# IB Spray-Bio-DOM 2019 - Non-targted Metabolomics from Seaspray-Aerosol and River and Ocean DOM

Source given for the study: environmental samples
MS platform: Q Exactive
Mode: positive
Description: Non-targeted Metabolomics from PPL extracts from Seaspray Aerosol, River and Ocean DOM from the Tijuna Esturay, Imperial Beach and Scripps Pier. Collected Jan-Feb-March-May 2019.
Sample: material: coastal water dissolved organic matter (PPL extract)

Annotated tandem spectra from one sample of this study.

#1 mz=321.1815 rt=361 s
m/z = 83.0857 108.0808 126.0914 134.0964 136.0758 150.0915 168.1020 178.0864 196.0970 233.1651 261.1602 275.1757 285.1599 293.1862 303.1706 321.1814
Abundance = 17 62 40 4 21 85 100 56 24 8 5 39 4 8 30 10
assignment = [C6H11+] [C7H10N+] [C7H12NO+ (loss of C10H13NO3)] [C9H12N+ (loss of C8H13NO4)] [C8H10NO+ (loss of C9H15NO3)] [C9H12NO+ (loss of C8H13NO3)] [C9H14NO2+ (loss of C8H11NO2)] [C10H12NO2+ (loss of C7H13NO2)] [C10H14NO3+ (loss of C7H11NO)] [C14H21N2O+ (loss of C3H4O3)] [C15H21N2O2+ (loss of C2H4O2)] [C16H23N2O2+ (loss of CH2O2)] [C17H21N2O2+ (loss of 2 H2O)] [C16H25N2O3+ (loss of CO)] [C17H23N2O3+ (loss of H2O)] [C17H25N2O4+ (precursor)]
Composition C17H25N2O4+; not identified further. Estimated probability 1.00.

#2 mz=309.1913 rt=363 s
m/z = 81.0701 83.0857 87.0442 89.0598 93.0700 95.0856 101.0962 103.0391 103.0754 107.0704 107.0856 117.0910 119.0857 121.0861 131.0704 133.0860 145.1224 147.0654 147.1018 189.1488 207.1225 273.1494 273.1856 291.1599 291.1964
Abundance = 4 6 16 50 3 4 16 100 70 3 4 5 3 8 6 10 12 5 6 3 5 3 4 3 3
assignment = - [C6H11+] [C4H7O2+] [C4H9O2+] - - [C6H13O+] [C4H7O3+] [C5H11O2+] - - [C6H13O2+ (loss of C8H16O5)] - [C5H13O3+ (loss of C9H16O4)] [C6H11O3+ (loss of C8H18O4)] - [C8H17O2+ (loss of C6H12O5)] [C6H11O4+ (loss of C8H18O3)] [C7H15O3+ (loss of C7H14O4)] - [C9H19O5+ (loss of C5H10O2)] - - - -
Ion C14H29O7+, likely [M+H]+ of C14H28O7; structure open. Estimated probability 0.99.

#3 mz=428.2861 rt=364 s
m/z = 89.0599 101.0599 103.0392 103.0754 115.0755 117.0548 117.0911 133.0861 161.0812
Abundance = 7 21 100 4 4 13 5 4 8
assignment = [C4H9O2+] [C5H9O2+] [C4H7O3+] [C5H11O2+] [C6H11O2+] [C5H9O3+] [C6H13O2+] - [C7H13O4+]
Ion C19H42NO9+, likely [M+NH4]+ of C19H38O9; structure open. Likely class: Carboxylic acids and derivatives. Estimated probability 0.93.

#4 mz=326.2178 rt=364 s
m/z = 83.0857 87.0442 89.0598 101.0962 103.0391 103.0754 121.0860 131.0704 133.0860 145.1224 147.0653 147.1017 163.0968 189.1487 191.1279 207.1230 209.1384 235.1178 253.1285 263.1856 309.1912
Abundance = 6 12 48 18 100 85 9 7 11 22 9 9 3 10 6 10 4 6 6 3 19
assignment = [C6H11+] [C4H7O2+] [C4H9O2+] [C6H13O+] [C4H7O3+] [C5H11O2+] [C5H13O3+] [C6H11O3+ (loss of C8H21NO4)] - [C8H17O2+ (loss of C6H15NO5)] [C6H11O4+ (loss of C8H21NO3)] [C7H15O3+ (loss of C7H17NO4)] - [C10H21O3+ (loss of C4H11NO4)] [C9H19O4+ (loss of C5H13NO3)] [C9H19O5+ (loss of C5H13NO2)] [C9H21O5+ (loss of C5H11NO2)] - [C10H21O7+ (loss of C4H11N)] - [C14H29O7+ (loss of NH3)]
Composition C14H32NO7+; not identified further. May be an in-source fragment. Estimated probability 1.00.

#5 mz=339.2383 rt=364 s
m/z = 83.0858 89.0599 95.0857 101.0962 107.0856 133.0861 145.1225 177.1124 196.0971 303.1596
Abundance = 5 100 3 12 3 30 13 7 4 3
assignment = [C6H11+] [C4H9O2+] - [C6H13O+] - - [C8H17O2+ (loss of C8H18O5)] [C8H17O4+ (loss of C8H18O3)] - -
Composition C16H35O7+; not identified further. Likely class: Organooxygen compounds. Estimated probability 1.00.

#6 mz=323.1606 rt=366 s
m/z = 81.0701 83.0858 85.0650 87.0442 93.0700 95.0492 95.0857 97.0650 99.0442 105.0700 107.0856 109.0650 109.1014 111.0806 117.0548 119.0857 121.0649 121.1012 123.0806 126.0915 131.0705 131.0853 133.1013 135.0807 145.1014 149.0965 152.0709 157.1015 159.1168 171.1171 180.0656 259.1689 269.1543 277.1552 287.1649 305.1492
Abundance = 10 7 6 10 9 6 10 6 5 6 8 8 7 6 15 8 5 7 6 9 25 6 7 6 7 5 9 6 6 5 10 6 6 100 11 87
assignment = [C6H9+] [C6H11+] [C5H9O+] [C4H7O2+] [C7H9+] [C6H7O+] [C7H11+] [C6H9O+] [C5H7O2+] [C8H9+] [C8H11+] [C7H9O+] [C8H13+] [C7H11O+] [C5H9O3+] [C9H11+] [C8H9O+] [C9H13+] [C8H11O+] [C7H12NO+ (loss of C9H11NO4)] [C6H11O3+ (loss of C10H12N2O2)] [C10H11+ (loss of C6H12N2O5)] - [C9H11O+ (loss of C7H12N2O4)] [C11H13+ (loss of C5H10N2O5)] [C10H13O+ (loss of C6H10N2O4)] [C8H10NO2+ (loss of C8H13NO3)] [C12H13+ (loss of C4H10N2O5)] [C12H15+ (loss of C4H8N2O5)] [C13H15+ (loss of C3H8N2O5)] [C9H10NO3+ (loss of C7H13NO2)] - - [C15H21N2O3+ (loss of CH2O2)] - [C16H21N2O4+ (loss of H2O)]
Ion C16H23N2O5+, likely [M+H]+ of C16H22N2O5; structure open. Estimated probability 0.82.

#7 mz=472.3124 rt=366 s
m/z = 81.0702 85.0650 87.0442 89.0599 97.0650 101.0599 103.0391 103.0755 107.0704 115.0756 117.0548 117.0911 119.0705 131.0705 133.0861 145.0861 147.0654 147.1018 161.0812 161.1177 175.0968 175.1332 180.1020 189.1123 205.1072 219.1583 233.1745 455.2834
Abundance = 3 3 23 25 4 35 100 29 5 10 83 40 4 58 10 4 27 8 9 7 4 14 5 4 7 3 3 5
assignment = - - [C4H7O2+] [C4H9O2+] - [C5H9O2+] [C4H7O3+] [C5H11O2+] [C4H11O3+] [C6H11O2+] [C5H9O3+] [C6H13O2+] [C5H11O3+] [C6H11O3+] - [C7H13O3+] [C6H11O4+] [C7H15O3+] [C7H13O4+] [C8H17O3+] - [C9H19O3+] [C10H14NO2+] - [C9H17O5+] - - -
Ion C21H46NO10+, likely [M+NH4]+ of C21H42O10; structure open. Likely class: Carboxylic acids and derivatives. Estimated probability 1.00.
Chance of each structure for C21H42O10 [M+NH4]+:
- CCCCOCCOCCOCCOCCOCCOCCOCCOCC(=O)OC (7%)
- CCCOCCOCCOCCOCCOCCOCCOCCOCCC(=O)OC (4%)
- COC(=O)CCOCCOCCOCCOCCOCCOCCOCCOC(C)C (3%)
- other (86%)

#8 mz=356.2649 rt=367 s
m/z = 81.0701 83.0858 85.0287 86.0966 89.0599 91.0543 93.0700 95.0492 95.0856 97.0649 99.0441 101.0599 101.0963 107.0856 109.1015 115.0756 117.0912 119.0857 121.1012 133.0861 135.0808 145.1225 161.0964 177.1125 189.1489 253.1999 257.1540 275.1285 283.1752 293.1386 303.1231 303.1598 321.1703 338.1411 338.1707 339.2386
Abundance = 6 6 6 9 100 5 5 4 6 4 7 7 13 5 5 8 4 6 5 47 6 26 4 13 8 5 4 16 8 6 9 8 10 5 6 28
assignment = [C6H9+] [C6H11+] [C4H5O2+] - [C4H9O2+] [C7H7+] [C7H9+] [C6H7O+] [C7H11+] [C6H9O+] [C5H7O2+] [C5H9O2+] [C6H13O+] [C8H11+] [C8H13+] [C6H11O2+] [C6H13O2+] [C9H11+] [C9H13+] - [C9H11O+] [C8H17O2+] [C11H13O+ (loss of C5H25NO6)] [C8H17O4+ (loss of C8H21NO3)] [C10H21O3+ (loss of C6H17NO4)] - - - [C12H27O7+ (loss of C4H11N)] - - - - - - [C16H35O7+ (loss of NH3)]
Ion C16H38NO7+, likely [M+NH4]+ of C16H34O7; structure open. Likely class: Organooxygen compounds. Estimated probability 0.94.
Chance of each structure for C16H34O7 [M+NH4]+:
- CCCCOCCOCCOCCOCCOCCOCCO (35%)
- CC(C)COCCOCCOCCOCCOCCOCCO (3%)
- other (62%)

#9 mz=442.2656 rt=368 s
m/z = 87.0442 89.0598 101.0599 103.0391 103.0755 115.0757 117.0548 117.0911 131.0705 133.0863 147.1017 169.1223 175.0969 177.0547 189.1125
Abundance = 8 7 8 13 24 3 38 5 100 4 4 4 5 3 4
assignment = [C4H7O2+] [C4H9O2+] [C5H9O2+] [C4H7O3+] [C5H11O2+] - [C5H9O3+] [C6H13O2+] [C6H11O3+] - [C7H15O3+] - [C8H15O4+] - [C9H17O4+]
Ion C19H40NO10+, likely [M+NH4]+ of C19H36O10; structure open. Likely class: Carboxylic acids and derivatives. Estimated probability 0.96.

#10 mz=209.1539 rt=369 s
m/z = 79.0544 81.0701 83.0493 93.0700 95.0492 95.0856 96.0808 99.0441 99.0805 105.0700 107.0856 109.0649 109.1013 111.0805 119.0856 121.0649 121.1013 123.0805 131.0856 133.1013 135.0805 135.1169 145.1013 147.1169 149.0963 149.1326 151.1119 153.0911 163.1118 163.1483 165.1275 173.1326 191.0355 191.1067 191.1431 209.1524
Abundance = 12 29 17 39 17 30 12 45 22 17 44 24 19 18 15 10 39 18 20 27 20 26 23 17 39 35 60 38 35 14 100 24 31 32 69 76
assignment = [C6H7+ (loss of C7H14O2)] [C6H9+ (loss of C7H12O2)] [C5H7O+ (loss of C8H14O)] [C7H9+ (loss of C6H12O2)] [C6H7O+ (loss of C7H14O)] [C7H11+ (loss of C6H10O2)] - [C5H7O2+ (loss of C8H14)] [C6H11O+ (loss of C7H10O)] [C8H9+ (loss of C5H12O2)] [C8H11+ (loss of C5H10O2)] [C7H9O+ (loss of C6H12O)] [C8H13+ (loss of C5H8O2)] [C7H11O+ (loss of C6H10O)] [C9H11+ (loss of C4H10O2)] [C8H9O+ (loss of C5H12O)] [C9H13+ (loss of C4H8O2)] [C8H11O+ (loss of C5H10O)] [C10H11+ (loss of C3H10O2)] - [C9H11O+ (loss of C4H10O)] [C10H15+ (loss of C3H6O2)] [C11H13+ (loss of C2H8O2)] [C11H15+ (loss of C2H6O2)] [C10H13O+ (loss of C3H8O)] [C11H17+ (loss of C2H4O2)] [C10H15O+ (loss of C3H6O)] [C9H13O2+ (loss of C4H8)] [C11H15O+ (loss of C2H6O)] [C12H19+ (loss of CH2O2)] [C11H17O+ (loss of C2H4O)] [C13H17+ (loss of 2 H2O)] - - [C13H19O+ (loss of H2O)] [C13H21O2+ (precursor)]
Composition C13H21O2+; not identified further. Estimated probability 1.00.

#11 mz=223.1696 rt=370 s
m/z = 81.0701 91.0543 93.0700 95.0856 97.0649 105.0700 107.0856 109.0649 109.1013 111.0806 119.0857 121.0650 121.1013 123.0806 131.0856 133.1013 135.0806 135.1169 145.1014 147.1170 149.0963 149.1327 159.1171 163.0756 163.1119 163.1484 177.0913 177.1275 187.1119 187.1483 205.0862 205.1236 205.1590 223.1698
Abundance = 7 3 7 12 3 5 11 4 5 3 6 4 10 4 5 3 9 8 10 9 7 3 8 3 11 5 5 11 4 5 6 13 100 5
assignment = [C6H9+ (loss of C8H14O2)] - [C7H9+ (loss of C7H14O2)] [C7H11+ (loss of C7H12O2)] - [C8H9+ (loss of C6H14O2)] [C8H11+ (loss of C6H12O2)] - [C8H13+ (loss of C6H10O2)] - [C9H11+ (loss of C5H12O2)] - [C9H13+ (loss of C5H10O2)] [C8H11O+ (loss of C6H12O)] - - [C9H11O+ (loss of C5H12O)] [C10H15+ (loss of C4H8O2)] [C11H13+ (loss of C3H10O2)] [C11H15+ (loss of C3H8O2)] [C10H13O+ (loss of C4H10O)] - [C12H15+ (loss of C2H8O2)] - [C11H15O+ (loss of C3H8O)] [C12H19+ (loss of C2H4O2)] - [C12H17O+ (loss of C2H6O)] - [C14H19+ (loss of 2 H2O)] - - [C14H21O+ (loss of H2O)] [C14H23O2+ (precursor)]
Ion C14H23O2+, likely [M+H]+ of C14H22O2; structure open. Estimated probability 0.83.

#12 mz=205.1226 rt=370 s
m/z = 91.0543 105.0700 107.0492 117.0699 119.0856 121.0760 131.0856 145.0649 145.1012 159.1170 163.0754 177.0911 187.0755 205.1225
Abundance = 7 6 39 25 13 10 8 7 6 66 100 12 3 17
assignment = [C7H7+ (loss of C6H10O2)] [C8H9+ (loss of C5H8O2)] [C7H7O+ (loss of C6H10O)] [C9H9+ (loss of C4H8O2)] [C9H11+ (loss of C4H6O2)] - [C10H11+ (loss of C3H6O2)] [C10H9O+ (loss of C3H8O)] [C11H13+ (loss of C2H4O2)] [C12H15+ (loss of CH2O2)] [C10H11O2+ (loss of C3H6)] [C11H13O2+ (loss of C2H4)] - [C13H17O2+ (precursor)]
Composition C13H17O2+; not identified further. Likely class: Phenylpropanoic acids. Estimated probability 1.00.

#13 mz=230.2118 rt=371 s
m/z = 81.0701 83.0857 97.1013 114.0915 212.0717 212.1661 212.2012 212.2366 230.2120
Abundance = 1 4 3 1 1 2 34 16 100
assignment = - [C6H11+ (loss of C7H17NO2)] [C7H13+ (loss of C6H15NO2)] - - - [C13H26NO+ (loss of H2O)] - [C13H28NO2+ (precursor)]
Ion C13H28NO2+, likely [M+H]+ of C13H27NO2; structure open. Likely class: Fatty Acyls. Estimated probability 0.96.

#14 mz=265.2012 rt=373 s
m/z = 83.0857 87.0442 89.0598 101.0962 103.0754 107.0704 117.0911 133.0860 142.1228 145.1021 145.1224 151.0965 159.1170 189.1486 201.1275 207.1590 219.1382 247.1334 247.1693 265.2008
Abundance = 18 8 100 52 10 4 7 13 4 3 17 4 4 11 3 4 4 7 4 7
assignment = [C6H11+ (loss of C7H18O5)] [C4H7O2+ (loss of C9H22O3)] [C4H9O2+ (loss of C9H20O3)] [C6H13O+ (loss of C7H16O4)] [C5H11O2+ (loss of C8H18O3)] - [C6H13O2+ (loss of C7H16O3)] - - - [C8H17O2+ (loss of C5H12O3)] - - [C10H21O3+ (loss of C3H8O2)] - - - - - [C13H29O5+ (precursor)]
Ion C13H29O5+, likely [M+H]+ of C13H28O5; structure open. Likely class: Organooxygen compounds. Estimated probability 0.97.

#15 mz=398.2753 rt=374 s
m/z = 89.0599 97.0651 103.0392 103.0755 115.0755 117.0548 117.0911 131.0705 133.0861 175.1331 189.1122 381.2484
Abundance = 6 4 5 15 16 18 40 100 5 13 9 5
assignment = [C4H9O2+] [C6H9O+] [C4H7O3+] [C5H11O2+] [C6H11O2+] [C5H9O3+] [C6H13O2+] [C6H11O3+] - [C9H19O3+] [C9H17O4+] [C18H37O8+ (loss of NH3)]
Ion C18H40NO8+, likely [M+NH4]+ of C18H36O8; structure open. Estimated probability 0.95.

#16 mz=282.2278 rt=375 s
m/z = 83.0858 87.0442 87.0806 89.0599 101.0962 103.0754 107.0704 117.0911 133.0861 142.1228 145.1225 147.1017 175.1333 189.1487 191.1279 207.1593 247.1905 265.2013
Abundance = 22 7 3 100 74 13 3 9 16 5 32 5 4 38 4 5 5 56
assignment = [C6H11+ (loss of C7H21NO5)] [C4H7O2+ (loss of C9H25NO3)] - [C4H9O2+ (loss of C9H23NO3)] [C6H13O+ (loss of C7H19NO4)] [C5H11O2+ (loss of C8H21NO3)] - [C6H13O2+ (loss of C7H19NO3)] - - [C8H17O2+ (loss of C5H15NO3)] [C7H15O3+ (loss of C6H17NO2)] - [C10H21O3+ (loss of C3H11NO2)] - [C10H23O4+ (loss of C3H9NO)] [C13H27O4+ (loss of H2O + NH3)] [C13H29O5+ (loss of NH3)]
Ion C13H32NO5+, likely [M+NH4]+ of C13H28O5; structure open. Likely class: Organooxygen compounds. Estimated probability 0.99.
Chance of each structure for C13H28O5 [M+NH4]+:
- 1-[2-[2-(2-butoxyethoxy)ethoxy]ethoxy]propan-2-ol, CCCCOCCOCCOCCOCC(C)O (18%)
- 3-[2-[2-(2-butoxyethoxy)ethoxy]ethoxy]propan-1-ol, CCCCOCCOCCOCCOCCCO (in silico) (5%)
- other (77%)

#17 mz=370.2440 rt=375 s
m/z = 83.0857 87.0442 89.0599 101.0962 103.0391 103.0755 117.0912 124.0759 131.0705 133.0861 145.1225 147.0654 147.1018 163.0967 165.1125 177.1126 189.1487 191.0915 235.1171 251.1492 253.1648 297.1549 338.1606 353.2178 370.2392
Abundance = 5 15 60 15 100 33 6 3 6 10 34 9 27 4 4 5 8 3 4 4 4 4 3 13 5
assignment = [C6H11+] [C4H7O2+] [C4H9O2+] [C6H13O+] [C4H7O3+] [C5H11O2+] [C6H13O2+] - [C6H11O3+] - [C8H17O2+] [C6H11O4+] [C7H15O3+] - [C7H17O4+] [C8H17O4+ (loss of C8H19NO4)] [C10H21O3+ (loss of C6H15NO5)] - - - [C11H25O6+ (loss of C5H11NO2)] [C12H25O8+ (loss of C4H11N)] - [C16H33O8+ (loss of NH3)] -
Ion C16H36NO8+, likely [M+NH4]+ of C16H32O8; structure open. Estimated probability 0.99.
Chance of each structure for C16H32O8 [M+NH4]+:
- CCCCOCCOCCOCCOCCOCCOCC(=O)O (43%)
- other (57%)

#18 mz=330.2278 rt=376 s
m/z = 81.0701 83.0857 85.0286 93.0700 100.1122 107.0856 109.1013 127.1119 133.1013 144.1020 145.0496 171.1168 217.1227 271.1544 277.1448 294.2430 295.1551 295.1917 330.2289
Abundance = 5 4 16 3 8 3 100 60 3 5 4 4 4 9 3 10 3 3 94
assignment = [C6H9+] - [C4H5O2+] - [C6H14N+] - [C8H13+] [C8H15O+] - [C7H14NO2+ (loss of C10H18O3)] - [C13H15+ (loss of C4H17NO5)] - [C14H23O5+ (loss of C3H9N)] - - - - [C17H32NO5+ (precursor)]
Composition C17H32NO5+; not identified further. Estimated probability 1.00.
